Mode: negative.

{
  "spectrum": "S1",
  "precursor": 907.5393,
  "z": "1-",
  "peakList": {"907.540": [10, "C49H80O13P- (precursor)"], "597.305": 9, "579.295": [16, "C27H48O11P-"], "417.242": [20, "C21H38O6P-"], "327.233": [36, "C22H31O2-"], "305.248": [8, "C20H33O2-"], "297.038": [12, "C9H14O9P-"], "283.243": [24, "C21H31-"], "281.249": [100, "C18H33O2-"], "259.022": [9, "C6H12O9P-"], "241.012": [81, "C6H10O8P-"], "223.002": [21, "C6H8O7P-"], "152.997": [33, "C3H6O5P-"], "78.959": [19, "O3P-"]}
}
Level 3: PI 18:1_22:6 | C49H81O13P | [M-H]-. RT 1019 s. CE 30.

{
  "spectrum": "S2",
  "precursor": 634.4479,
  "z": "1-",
  "peakList": {"255.233": [11, "C16H31O2-"], "227.202": [100, "C14H27O2-"], "199.171": [30, "C12H23O2-"], "140.013": 2}
}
Lipid: PE 14:0_14:0 (C33H66NO8P, [M-H]-). RT 1020 s. CE 30.

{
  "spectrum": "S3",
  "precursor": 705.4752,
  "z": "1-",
  "peakList": {"705.474": [3, "C37H70O10P- (precursor)"], "639.696": 2, "360.781": 2, "267.233": [100, "C17H31O2-"], "227.838": 3, "227.202": [40, "C14H27O2-"], "219.783": 2, "197.854": 2, "173.118": 2, "171.007": 3, "152.997": [8, "C3H6O5P-"], "109.954": 3, "109.876": 3, "54.928": 2}
}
Head-group and chain ions give phosphatidylglycerol (or its isomer BMP): PG 14:0_17:1, C37H71O10P, [M-H]-. RT 1032 s. CE 30.

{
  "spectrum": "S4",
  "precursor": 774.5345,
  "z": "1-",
  "peakList": {"279.233": [47, "C18H31O2-"], "267.233": [10, "C17H31O2-"], "255.233": [13, "C16H31O2-"], "253.217": [100, "C16H29O2-"], "251.202": [7, "C16H27O2-"], "227.202": [28, "C14H27O2-"], "224.070": [4, "C7H15NO5P-"], "168.044": [5, "C4H11NO4P-"]}
}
Lipid PC 32:2 (C40H76NO8P, [M+HCOO]-); chains and positions are not fixed. Confidence 0.93. RT 1036 s. CE 30.

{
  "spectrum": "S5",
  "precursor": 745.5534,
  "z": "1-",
  "peakList": {"707.866": 5, "685.532": [85, "C38H74N2O6P- (loss of C2H4O2)"], "494.934": 4, "435.272": 5, "328.237": 4, "300.902": 4, "190.149": 4, "181.214": 5, "179.983": 4, "168.044": [100, "C4H11NO4P-"], "164.916": 5, "120.931": 4, "89.951": 4, "78.959": [31, "O3P-"]}
}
SM 34:2;O2, C39H77N2O6P, [M+HCOO]-; sphingomyelin by its class-specific fragments. RT 1036 s. CE 30.

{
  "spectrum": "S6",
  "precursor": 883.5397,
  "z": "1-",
  "peakList": {"579.294": [7, "C27H48O11P-"], "553.255": 6, "417.241": [7, "C21H38O6P-"], "380.818": 6, "305.250": [10, "C20H33O2-"], "303.233": [88, "C20H31O2-"], "281.249": [100, "C18H33O2-"], "279.233": [10, "C18H31O2-"], "241.012": [94, "C6H10O8P-"], "223.001": [11, "C6H8O7P-"], "152.997": [28, "C3H6O5P-"], "96.971": 7, "87.100": 6, "78.959": [27, "O3P-"]}
}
C47H80O13P-; most likely C47H81O13P as [M-H]-. No structure assigned. Class: Glycerophospholipids. Confidence 0.97. RT 1037 s. CE 30.

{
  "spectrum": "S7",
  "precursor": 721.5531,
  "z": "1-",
  "peakList": {"662.531": 5, "661.531": [93, "C36H74N2O6P- (loss of C2H4O2)"], "524.508": 5, "267.017": 4, "255.232": [5, "C16H31O2-"], "198.851": 4, "168.044": [100, "C4H11NO4P-"], "123.080": 4, "99.869": 4, "81.056": 5, "78.959": [22, "O3P-"], "65.055": 4, "56.960": 4}
}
[M+HCOO]- of SM 32:0;O2, C37H77N2O6P (rule-based lipid annotation). Only the total of carbons and double bonds is known. RT 1039 s. CE 30.

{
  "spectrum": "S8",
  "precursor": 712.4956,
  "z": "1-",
  "peakList": {"280.237": 3, "279.233": [100, "C18H31O2-"], "254.221": 2, "253.217": [86, "C16H29O2-"], "196.039": 4, "140.013": [5, "C2H7NO4P-"], "78.959": 2}
}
Level 3: PE 16:1_18:2 | C39H72NO8P | [M-H]-. RT 1045 s. CE 30.

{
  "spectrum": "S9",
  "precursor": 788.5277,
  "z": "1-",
  "peakList": {"329.249": [100, "C22H33O2-"], "285.259": [9, "C21H33-"], "280.236": 3, "279.233": [95, "C18H31O2-"], "253.218": [5, "C16H29O2-"], "241.217": [12, "C15H29O2-"], "227.828": 3, "196.038": [4, "C5H11NO5P-"], "171.188": 3, "140.013": [15, "C2H7NO4P-"], "128.877": 2, "97.072": 2, "78.959": [4, "O3P-"], "78.041": 2}
}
[M-H]- of PE 18:2_22:5, C45H76NO8P (rule-based lipid annotation). RT 1045 s. CE 30.

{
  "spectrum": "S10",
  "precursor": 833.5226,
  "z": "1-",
  "peakList": {"833.522": [16, "C43H78O13P- (precursor)"], "579.295": [15, "C27H48O11P-"], "551.262": [4, "C25H44O11P-"], "417.241": [23, "C21H38O6P-"], "297.038": [11, "C9H14O9P-"], "282.252": 4, "281.249": [100, "C18H33O2-"], "259.022": [7, "C6H12O9P-"], "253.217": [91, "C16H29O2-"], "241.012": [74, "C6H10O8P-"], "223.002": [19, "C6H8O7P-"], "152.997": [29, "C3H6O5P-"], "96.971": [4, "H2O4P-"], "78.959": [14, "O3P-"]}
}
Fragments are those of a phosphatidylinositol. Mass fits PI 16:1_18:1, C43H79O13P, as [M-H]-. RT 1048 s. CE 30.

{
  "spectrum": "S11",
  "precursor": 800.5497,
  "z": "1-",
  "peakList": {"502.294": 3, "305.249": [6, "C20H33O2-"], "281.249": [16, "C18H33O2-"], "279.233": [28, "C18H31O2-"], "277.217": [37, "C18H29O2-"], "256.236": 3, "255.233": [100, "C16H31O2-"], "253.217": [30, "C16H29O2-"], "251.202": [12, "C16H27O2-"], "227.202": [6, "C14H27O2-"], "224.070": 4, "168.044": [6, "C4H11NO4P-"]}
}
C43H79NO10P-; most likely C42H78NO8P as [M+HCOO]-. No structure assigned. Class: Glycerophospholipids. Confidence 0.94. RT 1051 s. CE 30.

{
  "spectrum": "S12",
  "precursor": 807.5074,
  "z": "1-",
  "peakList": {"807.506": [22, "C41H76O13P- (precursor)"], "553.278": [11, "C25H46O11P-"], "391.226": [22, "C19H36O6P-"], "389.211": [7, "C19H34O6P-"], "297.038": [16, "C9H14O9P-"], "281.249": [22, "C18H33O2-"], "259.022": [10, "C6H12O9P-"], "255.233": [99, "C16H31O2-"], "253.217": [100, "C16H29O2-"], "241.012": [93, "C6H10O8P-"], "227.202": [13, "C14H27O2-"], "223.002": [27, "C6H8O7P-"], "152.997": [40, "C3H6O5P-"], "78.959": [20, "O3P-"]}
}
Fragments are those of a phosphatidylinositol. Mass fits PI 16:0_16:1, C41H77O13P, as [M-H]-. RT 1051 s. CE 30.

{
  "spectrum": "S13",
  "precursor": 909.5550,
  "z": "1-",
  "peakList": {"909.555": [16, "C49H82O13P- (precursor)"], "597.304": [8, "C27H50O12P-"], "579.295": [21, "C27H48O11P-"], "417.242": [20, "C21H38O6P-"], "329.249": [68, "C22H33O2-"], "297.038": [12, "C9H14O9P-"], "282.253": 6, "281.249": [100, "C18H33O2-"], "259.023": [9, "C6H12O9P-"], "241.012": [81, "C6H10O8P-"], "223.002": [21, "C6H8O7P-"], "152.997": [33, "C3H6O5P-"], "96.971": [6, "H2O4P-"], "78.959": [21, "O3P-"]}
}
Level 3: PI 18:1_22:5 | C49H83O13P | [M-H]-. Double-bond positions are not determined. RT 1054 s. CE 30.

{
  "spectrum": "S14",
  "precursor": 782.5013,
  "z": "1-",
  "peakList": {"718.973": 4, "627.556": 3, "537.793": 3, "409.236": [15, "C19H38O7P-"], "391.226": [19, "C19H36O6P-"], "303.233": [28, "C20H31O2-"], "295.844": 3, "272.231": 4, "271.228": [16, "C16H31O3-"], "255.233": [100, "C16H31O2-"], "186.778": 3, "152.997": [78, "C3H6O5P-"], "96.970": [4, "H2O4P-"], "78.959": [31, "O3P-"]}
}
C42H73NO10P-; most likely C42H74NO10P as [M-H]-. No structure assigned. Class: Glycerophospholipids. Confidence 0.97. RT 1056 s. CE 30.

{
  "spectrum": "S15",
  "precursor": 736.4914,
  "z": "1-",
  "peakList": {"676.543": 4, "452.278": [4, "C21H43NO7P-"], "303.233": [11, "C20H31O2-"], "301.217": [71, "C20H29O2-"], "257.228": [24, "C19H29-"], "255.233": [100, "C16H31O2-"], "253.217": [7, "C16H29O2-"], "241.218": [45, "C15H29O2-"], "227.202": [46, "C14H27O2-"], "196.038": [10, "C5H11NO5P-"], "168.044": [7, "C4H11NO4P-"], "140.013": [14, "C2H7NO4P-"], "78.959": [7, "O3P-"], "59.014": [5, "C2H3O2-"]}
}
Level 3: PE 16:0_20:5 | C41H72NO8P | [M-H]-. RT 1060 s. CE 30.

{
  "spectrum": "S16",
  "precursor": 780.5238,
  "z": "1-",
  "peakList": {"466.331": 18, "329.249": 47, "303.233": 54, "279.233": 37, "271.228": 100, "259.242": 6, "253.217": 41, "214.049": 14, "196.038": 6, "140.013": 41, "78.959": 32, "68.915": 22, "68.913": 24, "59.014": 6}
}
No confident match or formula. RT 1060 s. CE 30.

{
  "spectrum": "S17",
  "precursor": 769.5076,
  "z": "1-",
  "peakList": {"506.844": 4, "500.766": 3, "472.297": 3, "343.219": 3, "303.233": [100, "C20H31O2-"], "259.243": [7, "C19H31-"], "255.233": [67, "C16H31O2-"], "171.007": [6, "C3H8O6P-"], "152.997": [18, "C3H6O5P-"], "87.115": 3, "72.056": 3, "63.965": 3}
}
C42H74O10P-; most likely C42H75O10P as [M-H]-. No structure assigned. Class: Glycerophospholipids. Confidence 0.99. RT 1064 s. CE 30.

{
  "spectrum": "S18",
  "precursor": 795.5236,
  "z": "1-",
  "peakList": {"745.956": 5, "601.446": 7, "303.233": [100, "C20H31O2-"], "281.249": [62, "C18H33O2-"], "264.180": 5, "259.243": [9, "C19H31-"], "152.996": [9, "C3H6O5P-"], "109.012": 5, "80.113": 5, "69.033": 47, "64.908": 5}
}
C44H76O10P-; most likely C44H77O10P as [M-H]-. No structure assigned. Class: Glycerophospholipids. Confidence 0.95. RT 1064 s. CE 30.

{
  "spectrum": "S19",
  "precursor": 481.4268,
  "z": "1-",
  "peakList": {"481.426": [100, "C30H57O4- (precursor)"], "463.416": [16, "C30H55O3- (loss of H2O)"], "437.281": 1, "419.427": [18, "C29H55O- (loss of CH2O3)"], "414.228": 2, "409.454": 1, "409.312": 2, "391.967": 1, "359.120": 1, "191.815": 1, "162.128": 1, "69.030": 12}
}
Composition C30H57O4-; not identified further. Class: Fatty Acyls. Confidence 0.97. RT 1064 s. CE 30.
Ranked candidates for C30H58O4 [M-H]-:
  Equisetolic acid, O=C(O)CCCCCCCCCCCCCCCCCCCCCCCCCCCCC(=O)O, p=0.22
  2-ethyl-2,3-dihexylhexadecanedioic acid, CCCCCCC(CCCCCCCCCCCCC(=O)O)C(CC)(CCCCCC)C(=O)O, p=0.12
  13,14-Dimethyloctacosanedioic acid, CC(CCCCCCCCCCCCCC(=O)O)C(C)CCCCCCCCCCCC(=O)O, p=0.10
  none of these, p=0.56

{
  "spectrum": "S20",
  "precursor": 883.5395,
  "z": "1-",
  "peakList": {"883.540": [10, "C47H80O13P- (precursor)"], "579.295": [16, "C27H48O11P-"], "417.241": [19, "C21H38O6P-"], "315.049": [5, "C9H16O10P-"], "303.233": [83, "C20H31O2-"], "297.038": [12, "C9H14O9P-"], "282.252": 6, "281.249": [100, "C18H33O2-"], "259.243": [8, "C19H31-"], "259.022": [8, "C6H12O9P-"], "241.012": [75, "C6H10O8P-"], "223.002": [16, "C6H8O7P-"], "152.997": [31, "C3H6O5P-"], "78.959": [17, "O3P-"]}
}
C47H80O13P-; most likely C47H81O13P as [M-H]-. No structure assigned. Class: Glycerophospholipids. Confidence 1.00. RT 1069 s. CE 30.

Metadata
Species: Homo sapiens
Instrument: Thermo Q Exactive Orbitrap
Material: pancreatic cancer cells
Strain: MiaPaCa-2
Extract: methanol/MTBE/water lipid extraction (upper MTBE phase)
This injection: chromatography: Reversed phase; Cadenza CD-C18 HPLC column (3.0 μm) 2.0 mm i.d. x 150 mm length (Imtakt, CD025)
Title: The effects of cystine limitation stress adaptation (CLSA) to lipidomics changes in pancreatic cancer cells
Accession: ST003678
